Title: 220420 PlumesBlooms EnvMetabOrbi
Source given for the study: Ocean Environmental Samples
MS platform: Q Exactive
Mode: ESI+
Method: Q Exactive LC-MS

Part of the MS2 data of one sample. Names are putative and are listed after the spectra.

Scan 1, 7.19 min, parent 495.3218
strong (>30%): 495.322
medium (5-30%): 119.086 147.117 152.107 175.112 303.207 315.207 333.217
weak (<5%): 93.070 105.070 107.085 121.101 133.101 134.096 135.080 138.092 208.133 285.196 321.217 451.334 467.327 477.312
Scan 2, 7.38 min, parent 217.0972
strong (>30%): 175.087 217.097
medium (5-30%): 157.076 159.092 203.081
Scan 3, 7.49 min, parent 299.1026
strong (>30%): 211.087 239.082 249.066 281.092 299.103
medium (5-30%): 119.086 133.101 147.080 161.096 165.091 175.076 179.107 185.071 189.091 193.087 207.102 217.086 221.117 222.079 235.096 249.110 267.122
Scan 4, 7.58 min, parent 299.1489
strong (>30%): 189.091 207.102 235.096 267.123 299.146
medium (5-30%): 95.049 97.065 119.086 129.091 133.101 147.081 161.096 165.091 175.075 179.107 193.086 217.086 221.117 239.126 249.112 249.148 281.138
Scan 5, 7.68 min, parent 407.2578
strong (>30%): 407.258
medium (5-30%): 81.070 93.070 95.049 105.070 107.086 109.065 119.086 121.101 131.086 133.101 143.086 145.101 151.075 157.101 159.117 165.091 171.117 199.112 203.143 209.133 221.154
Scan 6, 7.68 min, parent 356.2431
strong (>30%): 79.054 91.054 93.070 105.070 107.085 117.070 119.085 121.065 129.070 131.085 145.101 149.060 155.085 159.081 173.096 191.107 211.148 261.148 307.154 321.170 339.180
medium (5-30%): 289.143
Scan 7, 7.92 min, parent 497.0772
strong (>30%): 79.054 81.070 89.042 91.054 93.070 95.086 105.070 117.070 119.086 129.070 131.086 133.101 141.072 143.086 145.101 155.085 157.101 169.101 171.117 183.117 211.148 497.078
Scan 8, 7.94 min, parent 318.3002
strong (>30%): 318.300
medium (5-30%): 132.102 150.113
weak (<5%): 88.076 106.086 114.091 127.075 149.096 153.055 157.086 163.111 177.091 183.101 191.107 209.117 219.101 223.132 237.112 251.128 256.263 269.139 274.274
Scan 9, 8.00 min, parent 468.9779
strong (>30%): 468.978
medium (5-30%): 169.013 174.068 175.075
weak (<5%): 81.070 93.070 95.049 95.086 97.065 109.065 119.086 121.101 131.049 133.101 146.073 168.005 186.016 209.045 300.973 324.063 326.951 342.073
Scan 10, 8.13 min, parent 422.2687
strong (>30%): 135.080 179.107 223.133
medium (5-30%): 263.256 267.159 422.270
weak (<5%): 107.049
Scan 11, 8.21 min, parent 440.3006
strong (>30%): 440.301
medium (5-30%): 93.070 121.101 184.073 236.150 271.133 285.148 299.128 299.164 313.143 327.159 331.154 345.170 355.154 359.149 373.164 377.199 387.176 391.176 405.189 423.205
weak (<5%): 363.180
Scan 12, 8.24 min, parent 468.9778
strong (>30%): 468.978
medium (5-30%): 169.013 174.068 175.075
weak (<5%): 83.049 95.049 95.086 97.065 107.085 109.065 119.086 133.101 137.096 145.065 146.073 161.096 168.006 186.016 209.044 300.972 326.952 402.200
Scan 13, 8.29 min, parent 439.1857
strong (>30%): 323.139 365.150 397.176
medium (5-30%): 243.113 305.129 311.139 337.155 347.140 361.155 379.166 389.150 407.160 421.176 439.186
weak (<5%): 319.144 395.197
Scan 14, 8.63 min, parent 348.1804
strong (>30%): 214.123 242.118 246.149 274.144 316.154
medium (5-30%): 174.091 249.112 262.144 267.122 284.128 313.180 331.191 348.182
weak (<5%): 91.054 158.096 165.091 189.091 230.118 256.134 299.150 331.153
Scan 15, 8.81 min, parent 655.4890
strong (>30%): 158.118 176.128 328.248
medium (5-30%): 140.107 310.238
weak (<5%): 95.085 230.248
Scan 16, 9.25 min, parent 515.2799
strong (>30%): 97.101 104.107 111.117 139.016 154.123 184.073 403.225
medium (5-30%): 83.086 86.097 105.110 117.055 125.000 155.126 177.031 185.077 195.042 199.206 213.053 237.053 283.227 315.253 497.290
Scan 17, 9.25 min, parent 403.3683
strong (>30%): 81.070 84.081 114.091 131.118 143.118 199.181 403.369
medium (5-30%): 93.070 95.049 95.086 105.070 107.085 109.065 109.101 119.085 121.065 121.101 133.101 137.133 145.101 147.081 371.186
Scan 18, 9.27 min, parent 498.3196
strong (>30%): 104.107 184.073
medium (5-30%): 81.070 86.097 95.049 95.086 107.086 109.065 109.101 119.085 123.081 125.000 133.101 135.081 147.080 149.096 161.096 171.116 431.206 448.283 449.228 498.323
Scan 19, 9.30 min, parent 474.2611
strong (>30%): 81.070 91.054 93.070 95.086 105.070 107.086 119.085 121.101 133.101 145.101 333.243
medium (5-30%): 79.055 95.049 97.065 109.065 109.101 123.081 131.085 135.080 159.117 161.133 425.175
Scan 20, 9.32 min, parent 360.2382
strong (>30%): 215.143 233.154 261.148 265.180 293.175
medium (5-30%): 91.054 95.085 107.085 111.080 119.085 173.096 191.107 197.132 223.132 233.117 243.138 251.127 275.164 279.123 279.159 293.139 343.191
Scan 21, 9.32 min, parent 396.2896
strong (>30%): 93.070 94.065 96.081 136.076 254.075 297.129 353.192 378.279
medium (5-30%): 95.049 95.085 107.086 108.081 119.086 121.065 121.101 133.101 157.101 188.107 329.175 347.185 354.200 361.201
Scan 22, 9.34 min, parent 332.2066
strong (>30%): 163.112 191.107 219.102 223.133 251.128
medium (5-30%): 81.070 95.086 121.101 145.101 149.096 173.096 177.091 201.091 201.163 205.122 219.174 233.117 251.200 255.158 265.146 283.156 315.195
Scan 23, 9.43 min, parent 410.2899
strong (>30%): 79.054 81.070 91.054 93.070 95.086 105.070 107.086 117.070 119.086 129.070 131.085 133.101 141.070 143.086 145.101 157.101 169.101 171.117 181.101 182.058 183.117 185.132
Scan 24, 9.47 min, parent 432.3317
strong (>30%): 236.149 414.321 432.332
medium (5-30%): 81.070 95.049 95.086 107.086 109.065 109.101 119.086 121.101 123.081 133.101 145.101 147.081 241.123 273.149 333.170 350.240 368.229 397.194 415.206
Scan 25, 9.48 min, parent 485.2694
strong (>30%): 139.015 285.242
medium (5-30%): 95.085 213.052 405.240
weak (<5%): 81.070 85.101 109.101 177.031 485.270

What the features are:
1 (495.3218): The ion is C30H43N2O4+.
Assigned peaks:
93.070 = C7H9+
105.070 = C8H9+
107.085 = C8H11+
119.086 = C9H11+
121.101 = C9H13+
133.101 = C10H13+
134.096 = C9H12N+
135.080 = C9H11O+
138.092 = C8H12NO+
147.117 = C11H15+
152.107 = C9H14NO+
175.112 = C12H15O+
208.133 = C12H18NO2+
285.196 = C18H25N2O+
303.207 = C18H27N2O2+ (loss of C12H16O2)
315.207 = C19H27N2O2+ (loss of C11H16O2)
321.217 = C18H29N2O3+ (loss of C12H14O)
333.217 = C19H29N2O3+ (loss of C11H14O)
467.327 = C29H43N2O3+ (loss of CO)
477.312 = C30H41N2O3+ (loss of H2O)
495.322 = C30H43N2O4+ (precursor)
2 (217.0972): C12H13N2O2+; most likely C12H12N2O2 as [M+H]+. No structure assigned.
Assigned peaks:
157.076 = C10H9N2+ (loss of C2H4O2)
159.092 = C10H11N2+ (loss of C2H2O2)
175.087 = C10H11N2O+ (loss of C2H2O)
203.081 = C11H11N2O2+ (loss of CH2)
217.097 = C12H13N2O2+ (precursor)
3 (299.1026): C16H15N2O4+; most likely C16H14N2O4 as [M+H]+. No structure assigned.
Assigned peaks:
119.086 = C9H11+ (loss of C7H4N2O4)
147.080 = C10H11O+ (loss of C6H4N2O3)
175.076 = C11H11O2+ (loss of C5H4N2O2)
185.071 = C11H9N2O+ (loss of C5H6O3)
189.091 = C12H13O2+ (loss of C4H2N2O2)
211.087 = C13H11N2O+ (loss of C3H4O3)
217.086 = C13H13O3+ (loss of C3H2N2O)
222.079 = C14H10N2O+•
239.082 = C14H11N2O2+ (loss of C2H4O2)
249.066 = C15H9N2O2+ (loss of CH6O2)
281.092 = C16H13N2O3+ (loss of H2O)
299.103 = C16H15N2O4+ (precursor)
Possible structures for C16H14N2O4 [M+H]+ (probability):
COC(=O)C(O)CC(=O)c1nccc2c1[nH]c1ccccc12 (in silico) 0.15
other 0.85
4 (299.1489): C15H23O6+; most likely C15H22O6 as [M+H]+. No structure assigned.
Assigned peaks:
95.049 = C6H7O+
97.065 = C6H9O+
119.086 = C9H11+ (loss of C6H12O6)
129.091 = C7H13O2+ (loss of C8H10O4)
133.101 = C10H13+ (loss of C5H10O6)
147.081 = C10H11O+ (loss of C5H12O5)
161.096 = C11H13O+ (loss of C4H10O5)
165.091 = C10H13O2+ (loss of C5H10O4)
179.107 = C11H15O2+ (loss of C4H8O4)
189.091 = C12H13O2+ (loss of C3H10O4)
193.086 = C11H13O3+ (loss of C4H10O3)
207.102 = C12H15O3+ (loss of C3H8O3)
217.086 = C13H13O3+ (loss of C2H10O3)
221.117 = C13H17O3+ (loss of C2H6O3)
235.096 = C13H15O4+ (loss of C2H8O2)
249.112 = C14H17O4+ (loss of CH6O2)
267.123 = C14H19O5+ (loss of CH4O)
281.138 = C15H21O5+ (loss of H2O)
299.146 = C15H23O6+ (precursor)
5 (407.2578): Tentative composition C27H35O3+.
Assigned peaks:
81.070 = C6H9+
93.070 = C7H9+
95.049 = C6H7O+
105.070 = C8H9+
107.086 = C8H11+
109.065 = C7H9O+
119.086 = C9H11+
121.101 = C9H13+
131.086 = C10H11+
133.101 = C10H13+
143.086 = C11H11+
145.101 = C11H13+
151.075 = C9H11O2+
157.101 = C12H13+
159.117 = C12H15+
165.091 = C10H13O2+
171.117 = C13H15+
199.112 = C14H15O+
203.143 = C14H19O+
209.133 = C16H17+ (loss of C11H18O3)
221.154 = C14H21O2+ (loss of C13H14O)
407.258 = C27H35O3+ (precursor)
6 (356.2431): C19H34NO5+; most likely C19H30O5 as [M+NH4]+. No structure assigned.
Assigned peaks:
79.054 = C6H7+
91.054 = C7H7+
93.070 = C7H9+
105.070 = C8H9+
107.085 = C8H11+
117.070 = C9H9+
119.085 = C9H11+
121.065 = C8H9O+
129.070 = C10H9+
131.085 = C10H11+
145.101 = C11H13+
149.060 = C9H9O2+
155.085 = C12H11+
159.081 = C11H11O+ (loss of C8H23NO4)
173.096 = C12H13O+ (loss of C7H21NO4)
191.107 = C12H15O2+ (loss of C7H19NO3)
211.148 = C16H19+ (loss of C3H15NO5)
261.148 = C16H21O3+ (loss of C3H13NO2)
7 (497.0772): Level 4: C17H21O17+.
Assigned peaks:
79.054 = C6H7+
81.070 = C6H9+
91.054 = C7H7+
93.070 = C7H9+
95.086 = C7H11+
105.070 = C8H9+
117.070 = C9H9+
119.086 = C9H11+
129.070 = C10H9+
131.086 = C10H11+
133.101 = C10H13+
143.086 = C11H11+
145.101 = C11H13+
155.085 = C12H11+
157.101 = C12H13+
497.078 = C17H21O17+ (precursor)
8 (318.3002): C18H40NO3+; most likely C18H40NO3 as [M]+. No structure assigned.
Assigned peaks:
88.076 = C4H10NO+
106.086 = C4H12NO2+
114.091 = C6H12NO+
127.075 = C7H11O2+ (loss of C11H29NO)
132.102 = C6H14NO2+ (loss of C12H26O)
150.113 = C6H16NO3+ (loss of C12H24)
256.263 = C16H34NO+ (loss of C2H6O2)
274.274 = C16H36NO2+ (loss of C2H4O)
318.300 = C18H40NO3+ (precursor)
Possible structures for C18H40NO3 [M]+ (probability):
dodecyl-tris(2-hydroxyethyl)azanium, CCCCCCCCCCCC[N+](CCO)(CCO)CCO 0.31
other 0.69
9 (468.9779): Unknown.
10 (422.2687): Tentative composition C27H36NO3+.
Assigned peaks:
135.080 = C9H11O+
179.107 = C11H15O2+
223.133 = C13H19O3+ (loss of C14H17N)
422.270 = C27H36NO3+ (precursor)
11 (440.3006): Lipid: LDGTS 14:3 (C24H41NO6, [M+H]+). The chain is known only by its carbons and double bonds.
Assigned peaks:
93.070 = C7H9+
121.101 = C9H13+
236.150 = C10H22NO5+
440.301 = C24H42NO6+ (precursor)
12 (468.9778): Not annotated.
13 (439.1857): C24H27N2O6+; most likely C24H26N2O6 as [M+H]+. No structure assigned.
Assigned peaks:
243.113 = C14H15N2O2+ (loss of C10H12O4)
305.129 = C19H17N2O2+ (loss of C5H10O4)
311.139 = C18H19N2O3+ (loss of C6H8O3)
319.144 = C20H19N2O2+ (loss of C4H8O4)
323.139 = C19H19N2O3+ (loss of C5H8O3)
337.155 = C20H21N2O3+ (loss of C4H6O3)
347.140 = C21H19N2O3+ (loss of C3H8O3)
361.155 = C22H21N2O3+ (loss of C2H6O3)
365.150 = C21H21N2O4+ (loss of C3H6O2)
379.166 = C22H23N2O4+ (loss of C2H4O2)
389.150 = C23H21N2O4+ (loss of CH6O2)
397.176 = C22H25N2O5+ (loss of C2H2O)
407.160 = C23H23N2O5+ (loss of CH4O)
421.176 = C24H25N2O5+ (loss of H2O)
439.186 = C24H27N2O6+ (precursor)
14 (348.1804): The ion is C19H26NO5+.
Assigned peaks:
158.096 = C11H12N+ (loss of C8H14O5)
165.091 = C10H13O2+ (loss of C9H13NO3)
174.091 = C11H12NO+ (loss of C8H14O4)
189.091 = C12H13O2+ (loss of C7H13NO3)
214.123 = C14H16NO+ (loss of C5H10O4)
242.118 = C15H16NO2+ (loss of C4H10O3)
246.149 = C15H20NO2+ (loss of C4H6O3)
249.112 = C14H17O4+ (loss of C5H9NO)
262.144 = C15H20NO3+ (loss of C4H6O2)
267.122 = C14H19O5+ (loss of C5H7N)
274.144 = C16H20NO3+ (loss of C3H6O2)
284.128 = C17H18NO3+ (loss of C2H8O2)
316.154 = C18H22NO4+ (loss of CH4O)
348.182 = C19H26NO5+ (precursor)
15 (655.4890): The ion is C36H67N2O8+.
Assigned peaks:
140.107 = C8H14NO+
158.118 = C8H16NO2+
176.128 = C8H18NO3+
310.238 = C18H32NO3+
328.248 = C18H34NO4+
16 (515.2799): Best formula C23H42F2N4O4 as [M+K]+; not identified further.
Assigned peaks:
83.086 = C6H11+
86.097 = C5H12N+
97.101 = C7H13+
104.107 = C5H14NO+
111.117 = C8H15+
117.055 = C5H9O3+
154.123 = C9H16NO+
195.042 = C8H12KO3+
199.206 = C13H27O+
213.053 = C8H14KO4+
315.253 = C18H35O4+
17 (403.3683): C26H47N2O+; most likely C26H46N2O as [M+H]+. No structure assigned.
Assigned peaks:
81.070 = C6H9+
84.081 = C5H10N+
93.070 = C7H9+
95.049 = C6H7O+
95.086 = C7H11+
105.070 = C8H9+
107.085 = C8H11+
109.065 = C7H9O+
109.101 = C8H13+
114.091 = C6H12NO+
119.085 = C9H11+
121.065 = C8H9O+
121.101 = C9H13+
131.118 = C6H15N2O+
133.101 = C10H13+
137.133 = C10H17+
143.118 = C7H15N2O+
145.101 = C11H13+
147.081 = C10H11O+
199.181 = C11H23N2O+
403.369 = C26H47N2O+ (precursor)
Possible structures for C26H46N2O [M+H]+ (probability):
CC(=O)NCCCCN(CC=C(C)C)CC=C(C)CCC=C(C)CCC=C(C)C (in silico) 0.16
other 0.84
18 (498.3196): C23H49NO8P+; most likely C23H48NO8P as [M+H]+. No structure assigned. Class: Glycerophospholipids.
Assigned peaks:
81.070 = C6H9+
86.097 = C5H12N+
95.049 = C6H7O+
95.086 = C7H11+
104.107 = C5H14NO+
107.086 = C8H11+
109.065 = C7H9O+
109.101 = C8H13+
119.085 = C9H11+
123.081 = C8H11O+
125.000 = C2H6O4P+
133.101 = C10H13+
135.081 = C9H11O+
147.080 = C10H11O+
149.096 = C10H13O+
161.096 = C11H13O+
171.116 = C13H15+
184.073 = C5H15NO4P+
448.283 = C22H43NO6P+ (loss of CH6O2)
498.323 = C23H49NO8P+ (precursor)
19 (474.2611): [M+H]+ of LPE 18:4, C23H40NO7P (rule-based lipid annotation). Double-bond position and branching are not determined.
Assigned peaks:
79.055 = C6H7+
81.070 = C6H9+
91.054 = C7H7+
93.070 = C7H9+
95.049 = C6H7O+
95.086 = C7H11+
97.065 = C6H9O+
105.070 = C8H9+
107.086 = C8H11+
109.065 = C7H9O+
109.101 = C8H13+
119.085 = C9H11+
121.101 = C9H13+
123.081 = C8H11O+
131.085 = C10H11+
133.101 = C10H13+
135.080 = C9H11O+
145.101 = C11H13+
159.117 = C12H15+
161.133 = C12H17+
333.243 = C21H33O3+ (loss of C2H8NO4P)
20 (360.2382): C18H34NO6+; most likely C18H30O6 as [M+NH4]+. No structure assigned.
Assigned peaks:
91.054 = C7H7+
95.085 = C7H11+
107.085 = C8H11+
111.080 = C7H11O+
119.085 = C9H11+
173.096 = C12H13O+ (loss of C6H21NO5)
191.107 = C12H15O2+ (loss of C6H19NO4)
197.132 = C15H17+ (loss of C3H17NO6)
215.143 = C15H19O+ (loss of C3H15NO5)
233.154 = C15H21O2+ (loss of C3H13NO4)
243.138 = C16H19O2+ (loss of C2H15NO4)
261.148 = C16H21O3+ (loss of C2H13NO3)
265.180 = C16H25O3+ (loss of C2H9NO3)
275.164 = C17H23O3+ (loss of CH11NO3)
279.159 = C16H23O4+ (loss of C2H11NO2)
293.175 = C17H25O4+ (loss of CH9NO2)
21 (396.2896): The ion is C26H38NO2+.
Assigned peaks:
93.070 = C7H9+
94.065 = C6H8N+
95.049 = C6H7O+
95.085 = C7H11+
96.081 = C6H10N+
107.086 = C8H11+
108.081 = C7H10N+
119.086 = C9H11+
121.065 = C8H9O+
121.101 = C9H13+
133.101 = C10H13+
136.076 = C8H10NO+
157.101 = C12H13+
188.107 = C12H14NO+
378.279 = C26H36NO+ (loss of H2O)
22 (332.2066): C16H30NO6+; most likely C16H26O6 as [M+NH4]+. No structure assigned.
Assigned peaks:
81.070 = C6H9+
95.086 = C7H11+
121.101 = C9H13+
145.101 = C11H13+ (loss of C5H17NO6)
149.096 = C10H13O+ (loss of C6H17NO5)
163.112 = C11H15O+ (loss of C5H15NO5)
173.096 = C12H13O+ (loss of C4H17NO5)
177.091 = C11H13O2+ (loss of C5H17NO4)
201.091 = C13H13O2+ (loss of C3H17NO4)
201.163 = C15H21+ (loss of CH9NO6)
205.122 = C13H17O2+ (loss of C3H13NO4)
219.102 = C13H15O3+ (loss of C3H15NO3)
219.174 = C15H23O+ (loss of CH7NO5)
223.133 = C13H19O3+ (loss of C3H11NO3)
233.117 = C14H17O3+ (loss of C2H13NO3)
251.128 = C14H19O4+ (loss of C2H11NO2)
255.158 = C14H23O4+ (loss of C2H7NO2)
23 (410.2899): The ion is C23H40NO5+.
Assigned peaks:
79.054 = C6H7+
81.070 = C6H9+
91.054 = C7H7+
93.070 = C7H9+
95.086 = C7H11+
105.070 = C8H9+
107.086 = C8H11+
117.070 = C9H9+
119.086 = C9H11+
129.070 = C10H9+
131.085 = C10H11+
133.101 = C10H13+
141.070 = C11H9+
143.086 = C11H11+
145.101 = C11H13+
157.101 = C12H13+
169.101 = C13H13+
171.117 = C13H15+
181.101 = C14H13+
182.058 = C9H10O4+•
183.117 = C14H15+
185.132 = C14H17+
24 (432.3317): lyso-DGTS or lyso-DGTA betaine lipid; LDGTS 13:0; C23H45NO6; [M+H]+. The spectrum gives chain length, not branching or attachment site.
Assigned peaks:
81.070 = C6H9+
95.049 = C6H7O+
95.086 = C7H11+
107.086 = C8H11+
109.065 = C7H9O+
109.101 = C8H13+
119.086 = C9H11+
121.101 = C9H13+
123.081 = C8H11O+
133.101 = C10H13+
145.101 = C11H13+
147.081 = C10H11O+
236.149 = C10H22NO5+ (loss of C13H24O)
414.321 = C23H44NO5+ (loss of H2O)
432.332 = C23H46NO6+ (precursor)
25 (485.2694): Unassigned.
